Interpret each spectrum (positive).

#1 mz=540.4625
55.0547/13 <C4H7+>
85.0650/34 <C5H9O+>
99.0441/100 <C5H7O2+>
101.0598/45 <C5H9O2+>
105.0700/12 <C8H9+>
113.0597/38 <C6H9O2+>
129.0547/20 <C6H9O3+>
133.1012/51 <C10H13+>
147.1170/16 <C11H15+>
151.1119/11 <C10H15O+>
157.1015/14 <C12H13+>
175.1119/58 <C12H15O+>
193.1223/72 <C12H17O2+>
211.1330/85 <C12H19O3+>
Best ion formula, uncertain: C32H62NO5+. Confidence 0.58. Retention time: 373 s.

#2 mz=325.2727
57.0704/25 <C4H9+>
67.0546/14 <C5H7+>
71.0858/13 <C5H11+>
81.0701/26 <C6H9+>
83.0857/9 <C6H11+>
95.0856/26 <C7H11+>
97.1014/8 <C7H13+>
109.1012/22 <C8H13+>
123.1166/13 <C9H15+>
127.1120/9 <C8H15O+ loss of C12H22O2>
169.1225/17 <C10H17O2+ loss of C10H20O>
279.2315/10
307.2639/9 <C20H35O2+ loss of H2O>
325.2721/100 <precursor>
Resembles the [M+H]+ spectrum of FA 16:1 (m/z 255.2319); the precursor differs by +C4H6O. Likely C20H36O3, observed as [M+H]+. Treat the relationship as a lead only. Retention time: 310 s.

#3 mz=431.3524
57.0704/41 <C4H9+>
69.0703/29 <C5H9+>
71.0859/36 <C5H11+>
81.0701/100 <C6H9+>
83.0857/28 <C6H11+>
95.0856/71 <C7H11+>
107.0855/31 <C8H11+>
109.1012/44 <C8H13+>
119.0856/28 <C9H11+>
121.1013/33 <C9H13+>
135.1168/47 <C10H15+>
247.1696/28 <C16H23O2+ loss of C12H24O>
275.2730/31
413.3402/77
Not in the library, but it fragments like Cholestan-3-One (CC(C)CCCC(C)C1CCC2C3CCC4CC(=O)CCC4(C)C3CCC12C) offset by +43.9898 = +CO2. Ion C28H47O3+, neutral C28H46O3. Treat the relationship as a lead only. Retention time: 312 s.

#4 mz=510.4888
73.0286/4 <C3H5O2+>
82.0654/7 <C5H8N+>
89.0599/12
236.2369/22 <C16H30N+>
252.2691/7 <C17H34N+>
264.2682/100 <C18H34N+>
265.2715/19
282.2788/12 <C18H36NO+>
ceramide; Cer 18:1;O2/14:0; C32H63NO3; [M+H]+. Retention time: 386 s.

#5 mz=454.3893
83.0858/4 <C6H11+>
95.0856/12 <C7H11+>
109.1013/5 <C8H13+>
196.1335/6 <C11H18NO2+>
198.1855/5 <C12H24NO+>
282.2782/5 <C18H36NO+ loss of C9H16O3>
406.3704/10
436.3784/100 <C27H50NO3+ loss of H2O>
437.3820/25
454.3894/10 <precursor>
The ion is C27H52NO4+. Confidence 1.00. Retention time: 351 s.

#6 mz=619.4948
57.0704/40 <C4H9+>
69.0703/16 <C5H9+>
71.0857/36 <C5H11+>
81.0701/28 <C6H9+>
83.0857/16 <C6H11+>
85.1015/28 <C6H13+>
87.0442/18 <C4H7O2+>
89.0599/83
95.0857/21 <C7H11+>
133.0862/47
177.1122/19
321.2393/31 <C18H34NaO3+>
601.4796/16 <C36H66NaO5+ loss of H2O>
619.4932/100 <precursor>
C36H68NaO6+; most likely C36H68O6 as [M+Na]+. No structure assigned. Confidence 0.92. Retention time: 340 s.

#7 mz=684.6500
57.0704/9 <C4H9+>
59.0496/14 <C3H7O+>
60.0449/93 <C2H6NO+>
86.0602/11 <C4H8NO+>
95.0855/12 <C7H11+>
226.9529/11
264.2687/44 <C18H34N+>
265.2523/12 <C18H33O+>
282.2781/100 <C18H36NO+>
283.2825/27
300.2886/33 <C18H38NO2+>
418.4226/8
666.6375/44 <C42H84NO4+ loss of H2O>
667.6443/13
C42H86NO5+; most likely C42H85NO5 as [M+H]+. No structure assigned. Likely class: Sphingolipids. Confidence 0.96. Retention time: 411 s.

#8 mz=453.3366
81.0700/22 <C6H9+>
93.0699/19 <C7H9+>
95.0856/40 <C7H11+>
107.0855/16 <C8H11+>
109.1012/25 <C8H13+>
121.1011/34 <C9H13+>
133.1010/20 <C10H13+>
147.1168/16 <C11H15+>
189.1638/76 <C14H21+>
191.1794/29 <C14H23+>
203.1798/31 <C15H23+>
435.3257/100 <C30H43O2+ loss of H2O>
436.3283/37
453.3347/80 <precursor>
The ion is C30H45O3+. Confidence 1.00. Retention time: 324 s.

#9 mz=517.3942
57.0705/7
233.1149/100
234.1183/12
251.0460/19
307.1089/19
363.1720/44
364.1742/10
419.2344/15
Unassigned. Retention time: 354 s.

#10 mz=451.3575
57.0705/38 <C4H9+>
71.0858/46 <C5H11+>
81.0701/47 <C6H9+>
85.1013/34 <C6H13+>
89.0599/62
95.0856/72 <C7H11+>
107.0857/35 <C8H11+>
109.1014/50 <C8H13+>
121.1010/34 <C9H13+>
175.1477/35 <C13H19+>
187.1484/88 <C14H19+>
201.1638/100 <C15H21+>
203.1799/43 <C15H23+>
391.3360/42 <C29H43+ loss of C2H4O2>
The ion is C31H47O2+. Confidence 0.97. Retention time: 329 s.
Possible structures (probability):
0.13 methyl betulonate, C=C(C)C1CCC2(C(=O)OC)CCC3(C)C(CCC4C5(C)CCC(=O)C(C)(C)C5CCC43C)C12 as [M+H-H2O]+
0.04 CC(=O)OC1CCC2(C)C(CCC3(C)C2CC=C2C4=C(C=CC4C(C)C)CCC23C)C1(C)C as [M+H]+ (in silico)
0.83 not listed

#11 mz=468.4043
57.0704/9 <C4H9+>
71.0860/6 <C5H11+>
81.0701/100 <C6H9+>
85.1014/7 <C6H13+>
89.0598/7
93.0698/9 <C7H9+>
95.0854/11 <C7H11+>
133.0858/6
135.1168/25 <C10H15+>
149.1328/21 <C11H17+>
159.1173/7 <C12H15+>
177.1273/67 <C12H17O+>
193.1209/9
195.1379/52 <C12H19O2+>
C28H54NO4+; most likely C28H50O4 as [M+NH4]+. No structure assigned. Confidence 0.91. Retention time: 355 s.

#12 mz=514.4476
57.0705/21 <C4H9+>
69.0703/25 <C5H9+>
81.0701/32 <C6H9+>
83.0857/28 <C6H11+>
95.0856/50 <C7H11+>
107.0857/22 <C8H11+>
121.1013/46 <C9H13+>
135.1167/28 <C10H15+>
149.1327/28 <C11H17+>
183.1379/57 <C11H19O2+>
233.2270/72 <C17H29+>
261.2213/22 <C18H29O+>
279.2311/100 <C18H31O2+>
297.2411/53 <C18H33O3+>
Level 4: C30H60NO5+. Retention time: 351 s.

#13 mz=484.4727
60.0449/33 <C2H6NO+>
67.0546/10 <C5H7+>
69.0703/10 <C5H9+>
81.0700/12 <C6H9+>
83.0856/9 <C6H11+>
95.0856/22 <C7H11+>
97.1013/9 <C7H13+>
109.1012/13 <C8H13+>
200.2008/39 <C12H26NO+>
266.2841/30 <C18H36N+>
284.2943/54 <C18H38NO+>
285.2966/9
466.4618/100 <C30H60NO2+ loss of H2O>
467.4659/33
C30H62NO3+; most likely C30H61NO3 as [M+H]+. No structure assigned. Likely class: Sphingolipids. Confidence 0.99. Retention time: 370 s.

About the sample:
Species: Homo sapiens
MS platform: Q Exactive
Method: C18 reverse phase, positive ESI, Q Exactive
Material: oral cavity swab
Extract: ethanol-water (9:1)
Time: day 3
Tags: SEED, untargeted metabolomics, fecal
